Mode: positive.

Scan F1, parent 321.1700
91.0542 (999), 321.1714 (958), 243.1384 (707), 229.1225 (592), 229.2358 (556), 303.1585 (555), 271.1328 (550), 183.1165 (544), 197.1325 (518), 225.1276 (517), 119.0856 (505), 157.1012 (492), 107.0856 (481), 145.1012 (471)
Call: Likely formula C18H24O5 ([M+H]+, ion C18H25O5+). RT = 482 s.
Candidates for C18H26O6 [M+H-H2O]+, with the chance of each: 19% COC1OC(=O)CC2C3(C)CCCC(C)(C(C)=O)C3C(O)C3OC132; 81% other
Peaks: 321.1714 = C18H25O5+ (precursor); 303.1585 = C18H23O4+; 271.1328 = C17H19O3+; 243.1384 = C16H19O2+; 229.1225 = C15H17O2+; 225.1276 = C16H17O+; 197.1325 = C15H17+; 183.1165 = C14H15+; 157.1012 = C12H13+; 145.1012 = C11H13+; 119.0856 = C9H11+; 107.0856 = C8H11+; 91.0542 = C7H7+

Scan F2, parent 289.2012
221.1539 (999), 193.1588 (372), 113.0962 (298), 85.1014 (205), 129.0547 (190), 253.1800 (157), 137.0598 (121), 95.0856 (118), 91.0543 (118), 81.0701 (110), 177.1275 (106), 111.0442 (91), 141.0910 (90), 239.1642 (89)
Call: Likely formula C15H28O5 ([M+H]+, ion C15H29O5+). RT = 479 s.
Peaks: 253.1800 = C15H25O3+; 239.1642 = C14H23O3+; 221.1539 = C14H21O2+; 193.1588 = C13H21O+; 177.1275 = C12H17O+; 141.0910 = C8H13O2+; 137.0598 = C8H9O2+; 129.0547 = C6H9O3+; 113.0962 = C7H13O+; 111.0442 = C6H7O2+; 95.0856 = C7H11+; 91.0543 = C7H7+; 85.1014 = C6H13+; 81.0701 = C6H9+

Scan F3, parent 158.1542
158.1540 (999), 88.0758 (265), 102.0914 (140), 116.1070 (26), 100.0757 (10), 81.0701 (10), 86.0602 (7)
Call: Likely formula C9H19NO ([M+H]+, ion C9H20NO+). RT = 483 s.
Candidates for C9H19NO [M+H]+, with the chance of each: 30% Nonanamide, CCCCCCCCC(N)=O; 70% other
Peaks: 158.1540 = C9H20NO+ (precursor); 116.1070 = C6H14NO+; 102.0914 = C5H12NO+; 88.0758 = C4H10NO+

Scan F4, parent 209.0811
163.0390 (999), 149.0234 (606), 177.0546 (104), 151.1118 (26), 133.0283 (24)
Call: Ion formula C11H13O4+; adduct and structure open. Class: Benzene and substituted derivatives. RT = 481 s.
Peaks: 177.0546 = C10H9O3+; 163.0390 = C9H7O3+; 149.0234 = C8H5O3+

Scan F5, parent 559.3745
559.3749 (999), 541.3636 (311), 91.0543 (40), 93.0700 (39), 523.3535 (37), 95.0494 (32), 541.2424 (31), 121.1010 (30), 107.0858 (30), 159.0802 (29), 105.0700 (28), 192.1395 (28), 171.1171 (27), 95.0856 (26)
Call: Ion formula probably C32H51N2O6+. RT = 483 s.
Peaks: 559.3749 = C32H51N2O6+ (precursor); 541.3636 = C32H49N2O5+; 523.3535 = C32H47N2O4+; 171.1171 = C13H15+; 159.0802 = C11H11O+; 121.1010 = C9H13+; 107.0858 = C8H11+; 105.0700 = C8H9+; 95.0856 = C7H11+; 95.0494 = C6H7O+; 93.0700 = C7H9+; 91.0543 = C7H7+

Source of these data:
Source given for the study: environmental samples
Acquired on: Q Exactive
Preparation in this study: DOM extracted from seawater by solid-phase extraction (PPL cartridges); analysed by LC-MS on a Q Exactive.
Setting: coral reef
Extract: solid-phase extraction (PPL)
Method: Q Exactive LC-MS
Material: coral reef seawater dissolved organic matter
Dataset: DOM - Curacao Coral Reef
Accession: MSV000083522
